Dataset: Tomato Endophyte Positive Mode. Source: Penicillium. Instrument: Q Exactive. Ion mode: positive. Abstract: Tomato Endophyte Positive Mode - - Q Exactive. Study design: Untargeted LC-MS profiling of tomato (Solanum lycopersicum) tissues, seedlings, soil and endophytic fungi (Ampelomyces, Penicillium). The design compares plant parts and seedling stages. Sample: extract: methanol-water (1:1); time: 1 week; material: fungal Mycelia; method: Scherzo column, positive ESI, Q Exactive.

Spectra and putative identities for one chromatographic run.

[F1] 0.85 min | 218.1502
++++ [above 50% of base peak] at m/z 84.0810 [C5H10N+].
++ [5-20%] at m/z 84.9599, 129.1023 [C6H13N2O+ loss of C3H7NO2], 130.0864 [C6H12NO2+ loss of C3H8N2O], 147.1129 [C6H15N2O2+ loss of C3H5NO], 190.9889, 201.1234 [C9H17N2O3+ loss of NH3], 218.1502 [C9H20N3O3+ precursor].
+ [below 5%] at m/z 101.1075, 102.9703, 112.1122, 120.9808, 134.9992, 162.9941, 184.0970, 200.1400, 200.9732, 207.9678.
-> The ion is C9H20N3O3+. Class: Carboxylic acids and derivatives. (p = 1.00)

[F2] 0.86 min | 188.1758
++++ [above 50% of base peak] at m/z 72.0811 [C4H10N+], 100.0758 [C5H10NO+ loss of C4H12N2].
+++ [20-50%] at m/z 171.1494 [C9H19N2O+ loss of NH3], 188.1759 [C9H22N3O+ precursor].
++ [5-20%] at m/z 84.0810 [C5H10N+], 114.0915 [C6H12NO+ loss of C3H10N2], 117.1023 [C5H13N2O+ loss of C4H9N].
+ [below 5%] at m/z 72.0447 [C3H6NO+], 112.1123 [C7H14N+ loss of C2H8N2O], 130.0864, 131.1177 [C6H15N2O+ loss of C3H7N].
-> Neutral formula C9H21N3O ([M+H]+); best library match N1-Acetylspermidine, SMILES CC(=O)NCCCNCCCCN. Belongs to Carboximidic acids and derivatives.

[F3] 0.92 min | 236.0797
++++ [above 50% of base peak] at m/z 149.0114 [C5H6KN2O+ loss of C4H9NO], 236.0799 [C9H15KN3O2+ precursor].
+++ [20-50%] at m/z 162.0431 [C6H9KN3+ loss of C3H6O2], 177.0665.
++ [5-20%] at m/z 176.0587 [C7H11KN3+ loss of C2H4O2], 192.0899 [C8H15KN3+ loss of CO2].
+ [below 5%] at m/z 133.0165 [C5H6KN2+].
-> The ion is C9H15KN3O2+. Another ion of the same compound would help confirm this. (p = 0.93)

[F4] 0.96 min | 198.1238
++++ [above 50% of base peak] at m/z 95.0605 [C5H7N2+].
+++ [20-50%] at m/z 154.1341 [C8H16N3+ loss of CO2].
++ [5-20%] at m/z 198.1240 [C9H16N3O2+ precursor].
-> The ion is C9H16N3O2+. (p = 0.98).
Possible structures for C9H15N3O2 [M+H]+ (probability): Hercynine, C[N+](C)(C)C(Cc1cnc[nH]1)C(=O)[O-], p=0.33; other, p=0.67

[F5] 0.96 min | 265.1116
++++ [above 50% of base peak] at m/z 122.0714 [C6H8N3+].
+++ [20-50%] at m/z 144.0479 [C6H10NOS+].
++ [5-20%] at m/z 81.0450 [C4H5N2+], 104.1071.
+ [below 5%] at m/z 86.0602, 229.1183, 247.1290, 265.1121 [C12H17N4OS+ precursor].
-> The ion is C12H17N4OS+. Class: Diazines. (p = 1.00)

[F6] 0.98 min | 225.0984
++++ [above 50% of base peak] at m/z 225.0987 [C9H13N4O3+ precursor].
+++ [20-50%] at m/z 110.0714 [C5H8N3+], 122.0714 [C6H8N3+], 167.0929 [C7H11N4O+ loss of C2H2O2], 179.0929 [C8H11N4O+ loss of CH2O2], 195.0879 [C8H11N4O2+ loss of CH2O].
++ [5-20%] at m/z 82.0527, 134.0714 [C7H8N3+ loss of C2H5NO3], 150.0664 [C7H8N3O+ loss of C2H5NO2], 152.0821 [C7H10N3O+ loss of C2H3NO2], 166.0614 [C7H8N3O2+ loss of C2H5NO], 197.1035 [C8H13N4O2+ loss of CO], 207.0879 [C9H11N4O2+ loss of H2O], 208.0721 [C9H10N3O3+ loss of NH3].
+ [below 5%] at m/z 81.0449 [C4H5N2+], 83.0604 [C4H7N2+], 84.0810 [C5H10N+], 95.0605 [C5H7N2+], 99.0554 [C4H7N2O+], 108.0557 [C5H6N3+], 111.0557 [C5H7N2O+], 124.0874, 130.0864, 138.0665 [C6H8N3O+ loss of C3H5NO2], 162.0662 [C8H8N3O+ loss of CH5NO2], 177.0772, 178.0613 [C8H8N3O2+ loss of CH5NO], 180.0770 [C8H10N3O2+ loss of CH3NO].
-> The ion is C9H13N4O3+. Class: Carboxylic acids and derivatives. (p = 1.00)

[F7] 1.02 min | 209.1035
++++ [above 50% of base peak] at m/z 110.0714 [C5H8N3+ loss of C4H5NO2], 209.1037 [C9H13N4O2+ precursor].
+++ [20-50%] at m/z 136.0871 [C7H10N3+ loss of C2H3NO2], 166.0614 [C7H8N3O2+ loss of C2H5N], 181.1086 [C8H13N4O+ loss of CO].
++ [5-20%] at m/z 82.0528, 120.0115, 164.0821 [C8H10N3O+ loss of CH3NO], 192.0770 [C9H10N3O2+ loss of NH3].
+ [below 5%] at m/z 74.0062, 81.0450, 83.0606 [C4H7N2+], 84.0809, 93.0449, 95.0605 [C5H7N2+], 109.0636, 121.0397, 138.0663 [C6H8N3O+ loss of C3H5NO], 139.0869, 148.0871, 167.0813, 191.0932.
-> The ion is C9H13N4O2+. Class: Carboxylic acids and derivatives. (p = 1.00)

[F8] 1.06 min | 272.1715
++++ [above 50% of base peak] at m/z 70.0655 [C4H8N+], 272.1720 [C11H22N5O3+ precursor].
+++ [20-50%] at m/z 116.0707 [C5H10NO2+], 175.1192 [C6H15N4O2+ loss of C5H7NO].
++ [5-20%] at m/z 84.0810 [C5H10N+], 98.0602 [C5H8NO+], 112.0870 [C5H10N3+], 157.1086 [C6H13N4O+], 158.0927 [C6H12N3O2+], 195.1132 [C10H15N2O2+ loss of CH7N3O], 213.1237 [C10H17N2O3+ loss of CH5N3], 254.1615 [C11H20N5O2+ loss of H2O], 255.1466.
+ [below 5%] at m/z 100.0759, 110.0716, 111.0668, 111.0749, 115.0866, 129.1024, 130.0974, 140.0817, 157.0716, 167.1178, 194.1285, 196.0966, 227.1146, 227.1397, 238.1189.
-> Likely formula C11H21N5O3 ([M+H]+, ion C11H22N5O3+). Class: Carboxylic acids and derivatives. (p = 0.95).
Possible structures for C11H21N5O3 [M+H]+ (probability): NC(N)=NCCCC(N)C(=O)N1CCCC1C(=O)O, p=0.40; Prolylarginine, N=C(N)NCCCC(NC(=O)C1CCCN1)C(=O)O, p=0.07; other, p=0.53

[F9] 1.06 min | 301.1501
++++ [above 50% of base peak] at m/z 139.0867 [C7H11N2O+], 167.0818 [C8H11N2O2+], 209.0924 [C10H13N2O3+ loss of C2H8N2O2], 301.1503 [C12H21N4O5+ precursor].
+++ [20-50%] at m/z 84.0810 [C5H10N+], 129.1024 [C6H13N2O+], 284.1240 [C12H18N3O5+ loss of NH3].
++ [5-20%] at m/z 70.0655 [C4H8N+], 116.0708 [C5H10NO2+], 124.0759 [C7H10NO+], 150.0664 [C7H8N3O+], 186.0875 [C7H12N3O3+], 226.1190 [C10H16N3O3+ loss of C2H5NO2].
+ [below 5%] at m/z 96.0446, 96.0807, 111.0917 [C6H11N2+], 112.0758, 113.0347, 124.0507, 126.0550, 145.0607, 163.0869 [C9H11N2O+], 168.0775, 181.0972, 184.1082 [C8H14N3O2+], 191.0817, 198.1236, 244.1303.
-> The ion is C12H21N4O5+. (p = 0.93)

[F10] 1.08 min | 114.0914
++++ [above 50% of base peak] at m/z 86.0602 [C4H8NO+ loss of C2H4], 114.0915 [C6H12NO+ precursor].
+++ [20-50%] at m/z 71.0495 [C4H7O+ loss of C2H5N].
++ [5-20%] at m/z 96.0808 [C6H10N+ loss of H2O].
+ [below 5%] at m/z 70.0656, 72.0811, 72.9375, 85.0523, 86.0966 [C5H12N+ loss of CO].
-> The ion is C6H12NO+. (p = 0.99)

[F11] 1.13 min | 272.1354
++++ [above 50% of base peak] at m/z 195.0765 [C9H11N2O3+ loss of CH7N3O], 213.0872 [C9H13N2O4+ loss of CH5N3], 272.1353 [C10H18N5O4+ precursor].
+++ [20-50%] at m/z 125.0711 [C6H9N2O+], 153.0661 [C7H9N2O2+].
++ [5-20%] at m/z 70.0655 [C4H8N+], 152.0820 [C7H10N3O+], 255.1091 [C10H15N4O4+ loss of NH3].
+ [below 5%] at m/z 71.0495, 82.0653, 98.0602 [C5H8NO+], 100.0758 [C5H10NO+], 110.0601 [C6H8NO+], 112.0872, 115.0868, 141.1022 [C7H13N2O+], 156.0423, 167.0815, 194.0923, 212.1035 [C9H14N3O3+ loss of CH4N2O], 230.1140, 236.0587.
-> Likely formula C10H17N5O4 ([M+H]+, ion C10H18N5O4+). Class: Carboxylic acids and derivatives. (p = 0.97).
Possible structures for C10H17N5O4 [M+H]+ (probability): cyclo(L-arginyl-aspartyl), N=C(N)NCCCC1NC(=O)C(CC(=O)O)NC1=O, p=0.39; other, p=0.61

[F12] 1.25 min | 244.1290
++++ [above 50% of base peak] at m/z 70.0655 [C4H8N+], 116.0707 [C5H10NO2+].
+++ [20-50%] at m/z 173.0923 [C7H13N2O3+ loss of C3H5NO].
++ [5-20%] at m/z 72.0811, 84.0810 [C5H10N+], 101.0711 [C4H9N2O+], 127.0867 [C6H11N2O+], 129.0659 [C5H9N2O2+], 155.0818 [C7H11N2O2+ loss of C3H7NO2], 244.1287 [C10H18N3O4+ precursor].
+ [below 5%] at m/z 82.0654, 84.0446, 86.0966, 112.0395, 112.0507, 112.0759, 115.0866, 128.0709 [C6H10NO2+], 129.1022, 141.1023 [C7H13N2O+], 147.1129, 169.0973 [C8H13N2O2+ loss of C2H5NO2], 187.1082 [C8H15N2O3+ loss of C2H3NO], 199.1079, 209.0925, 209.1284, 226.1191, 227.1015.
-> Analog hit: H-Gly-Gly-Pro-OH | NCC(=O)NCC(=O)N1CCCC1C(=O)O | [M+H]+ | delta +14.0157 | +CH2. That gives C10H17N3O4 ([M+H]+). Probably one more CH2 (methylated form or homolog); the site is not known. The scaffold is a hypothesis.

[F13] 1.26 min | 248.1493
++++ [above 50% of base peak] at m/z 85.0286 [C4H5O2+], 248.1494 [C11H22NO5+ precursor].
++ [5-20%] at m/z 84.0810 [C5H10N+], 86.0966 [C5H12N+], 103.0391 [C4H7O3+], 189.0760 [C8H13O5+ loss of C3H9N].
+ [below 5%] at m/z 70.0655, 72.0810, 73.0845, 84.0446, 87.0442 [C4H7O2+], 87.0999, 110.0716, 116.0706, 129.1028, 144.1021, 145.0498, 230.1391.
-> Lipid: CAR 4:0;O (C11H21NO5, [M+H]+).

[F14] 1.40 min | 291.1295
++++ [above 50% of base peak] at m/z 70.0655 [C4H8N+], 291.1296 [C10H19N4O6+ precursor].
+++ [20-50%] at m/z 88.0394 [C3H6NO2+], 116.0707 [C5H10NO2+].
++ [5-20%] at m/z 112.0870 [C5H10N3+], 113.0710 [C5H9N2O+], 115.0867 [C5H11N2O+], 131.0452 [C4H7N2O3+], 133.0973 [C5H13N2O2+], 134.0449 [C4H8NO4+], 158.0563 [C5H8N3O3+], 158.0925, 159.0767 [C6H11N2O3+], 176.0668 [C5H10N3O4+], 228.0982 [C9H14N3O4+ loss of CH5NO2], 246.1086 [C9H16N3O5+ loss of CH3NO], 273.1196 [C10H17N4O5+ loss of H2O].
+ [below 5%] at m/z 71.0495, 72.0811 [C4H10N+], 74.0239, 84.0810, 98.0348 [C3H4N3O+], 114.0550 [C5H8NO2+], 116.0345, 159.0404, 175.1194, 210.0868 [C9H12N3O3+ loss of CH7NO3], 274.1024.
-> C10H18N4O6, seen as [M+H]+. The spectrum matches Argininosuccinic acid, N=C(NCCCC(N)C(=O)O)NC(CC(=O)O)C(=O)O (MSI level 2). Class: Carboxylic acids and derivatives.

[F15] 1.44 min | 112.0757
++++ [above 50% of base peak] at m/z 84.0446 [C4H6NO+ loss of C2H4], 112.0758 [C6H10NO+ precursor].
++ [5-20%] at m/z 84.0809 [C5H10N+ loss of CO].
+ [below 5%] at m/z 82.0653.
-> The ion is C6H10NO+. (p = 1.00)

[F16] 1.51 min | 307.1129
++++ [above 50% of base peak] at m/z 70.0655 [C4H8N+], 115.0867 [C5H11N2O+].
+++ [20-50%] at m/z 116.0706 [C5H10NO2+], 235.0714 [C11H11N2O4+ loss of H8O4], 307.1129 [C11H19N2O8+ precursor].
++ [5-20%] at m/z 71.0495 [C4H7O+], 129.0182 [C5H5O4+], 133.0972 [C5H13N2O2+], 139.0027, 225.0873 [C10H13N2O4+ loss of CH6O4], 243.0979 [C10H15N2O5+ loss of CH2O2 + H2O], 271.0924 [C11H15N2O6+ loss of 2 H2O], 289.1028 [C11H17N2O7+ loss of H2O].
+ [below 5%] at m/z 74.0238, 74.0605, 88.0758, 97.0760, 111.0074, 128.0342, 130.0501, 157.0135 [C6H5O5+], 180.0658, 192.0506, 208.0605, 226.0713, 236.0555, 253.0811, 290.0864 [C11H16NO8+ loss of NH3].
-> Likely formula C11H18N2O8 ([M+H]+, ion C11H19N2O8+). Class: Carboxylic acids and derivatives. (p = 0.98).
Possible structures for C11H18N2O8 [M+H]+ (probability): NCCCC(NC(=O)CC(O)(CC(=O)O)C(=O)O)C(=O)O (in silico), p=0.12; delta-Citryl-d-ornithine, NC(CCCNC(=O)CC(O)(CC(=O)O)C(=O)O)C(=O)O, p=0.08; NCCCC(NC(=O)C(O)(CC(=O)O)CC(=O)O)C(=O)O (in silico), p=0.03; other, p=0.77

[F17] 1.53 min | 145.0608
++++ [above 50% of base peak] at m/z 70.0291 [C3H4NO+ loss of C2H5NO2].
+++ [20-50%] at m/z 99.0441.
++ [5-20%] at m/z 71.0495 [C4H7O+ loss of CH2N2O2], 74.0239 [C2H4NO2+ loss of C3H5NO], 85.0285 [C4H5O2+ loss of CH4N2O], 121.9661, 122.0193, 127.0390.
+ [below 5%] at m/z 76.0395, 81.0337, 86.0237, 88.0393 [C3H6NO2+ loss of C2H3NO], 97.0078, 97.0285, 100.0394, 100.0758, 103.0504, 128.9510, 130.9819.
-> Best ion formula, uncertain: C5H9N2O3+. (p = 0.87)

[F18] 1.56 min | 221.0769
++++ [above 50% of base peak] at m/z 70.0291 [C3H4NO+], 74.0239 [C2H4NO2+], 106.0499 [C3H8NO3+], 130.0500 [C5H8NO3+ loss of C2H5NO3].
+++ [20-50%] at m/z 88.0394 [C3H6NO2+], 175.0715 [C6H11N2O4+ loss of CH2O2], 203.0663 [C7H11N2O5+ loss of H2O].
++ [5-20%] at m/z 84.0445 [C4H6NO+], 129.0657 [C5H9N2O2+ loss of C2H4O4], 157.0609 [C6H9N2O3+ loss of CH2O2 + H2O], 186.0398 [C7H8NO5+ loss of H2O + NH3], 221.0769 [C7H13N2O6+ precursor].
+ [below 5%] at m/z 86.0601, 104.1072, 111.0551, 116.0344 [C4H6NO3+], 134.0275, 134.0447, 140.0344 [C6H6NO3+ loss of CH7NO3].
-> Likely formula C7H12N2O6 ([M+H]+, ion C7H13N2O6+). (p = 1.00).
Possible structures for C7H12N2O6 [M+H]+ (probability): beta-Aspartylserine, NC(CC(=O)NC(CO)C(=O)O)C(=O)O, p=0.37; Asp-Ser, NC(CC(=O)O)C(=O)NC(CO)C(=O)O, p=0.04; other, p=0.59

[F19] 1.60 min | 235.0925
++++ [above 50% of base peak] at m/z 74.0603 [C3H8NO+], 118.0863 [C5H12NO2+], 120.0656 [C4H10NO3+], 144.0656 [C6H10NO3+ loss of C2H5NO3].
+++ [20-50%] at m/z 70.0291 [C3H4NO+], 74.0239 [C2H4NO2+], 98.0601 [C5H8NO+], 102.0550 [C4H8NO2+], 217.0821 [C8H13N2O5+ loss of H2O].
++ [5-20%] at m/z 88.0394 [C3H6NO2+], 125.0710 [C6H9N2O+], 154.0500 [C7H8NO3+ loss of CH7NO3], 171.0765 [C7H11N2O3+ loss of CH2O2 + H2O], 189.0871 [C7H13N2O4+ loss of CH2O2], 200.0554 [C8H10NO5+ loss of H2O + NH3], 235.0940 [C8H15N2O6+ precursor].
+ [below 5%] at m/z 70.0655, 84.0445, 98.9755, 106.0500, 116.0344, 116.9855, 126.0550, 130.0499, 134.0449, 134.9967, 143.0816, 193.0020.
-> Likely formula C8H14N2O6 ([M+H]+, ion C8H15N2O6+). (p = 0.99).
Possible structures for C8H14N2O6 [M+H]+ (probability): beta-aspartyl-threonine, CC(O)C(NC(=O)CC(N)C(=O)O)C(=O)O, p=0.28; aspartylthreonine, CC(O)C(NC(=O)C(N)CC(=O)O)C(=O)O, p=0.05; other, p=0.67

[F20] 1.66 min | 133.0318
++++ [above 50% of base peak] at m/z 87.0264 [C4H7S+ loss of CH2O2].
+++ [20-50%] at m/z 133.0318 [C5H9O2S+ precursor].
++ [5-20%] at m/z 85.0108 [C4H5S+ loss of CH4O2], 85.0285 [C4H5O2+ loss of CH4S], 87.0998, 105.0006 [C3H5O2S+ loss of C2H4].
+ [below 5%] at m/z 70.0655, 70.0734, 71.0131, 72.0032, 73.0287, 74.0239, 74.9902, 75.0266 [C3H7S+ loss of C2H2O2], 77.0058, 86.0966, 91.0213, 97.0284, 105.0370 [C4H9OS+ loss of CO].
-> The ion is C5H9O2S+. (p = 1.00)
